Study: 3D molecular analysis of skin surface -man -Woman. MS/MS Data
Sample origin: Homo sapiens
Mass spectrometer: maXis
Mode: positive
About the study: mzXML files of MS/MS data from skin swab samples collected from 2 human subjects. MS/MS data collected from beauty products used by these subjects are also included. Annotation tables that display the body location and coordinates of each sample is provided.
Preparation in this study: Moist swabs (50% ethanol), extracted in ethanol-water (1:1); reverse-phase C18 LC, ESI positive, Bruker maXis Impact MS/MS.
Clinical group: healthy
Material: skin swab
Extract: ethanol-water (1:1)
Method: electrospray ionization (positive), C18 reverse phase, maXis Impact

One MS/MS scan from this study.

{"spectrumId": 1, "rtSec": 350, "precursorCharge": "1+", "selectedIonMz": 300.2876, "peaks": [[90.0190, 95], [90.9334, 81], [95.0734, 60], [123.1216, 60], [137.1342, 81], [155.1472, 81], [164.0805, 119], [173.1512, 77], [174.1453, 77], [175.1026, 93], [184.1070, 67], [210.2464, 107], [211.2028, 71], [218.1136, 85], [228.8210, 89], [238.2310, 71], [248.0343, 95], [252.2700, 54, "C17H34N+ (CH4O2 lost)"], [252.2755, 77], [258.2400, 67], [264.2715, 200], [273.2708, 89], [282.2788, 1000, "C18H36NO+ (H2O lost)"], [282.9593, 77], [283.0229, 75], [283.2849, 192], [285.2741, 83], [300.2891, 312, "C18H38NO2+ precursor"]]}
ID: Ion formula C18H38NO2+; adduct and structure open.
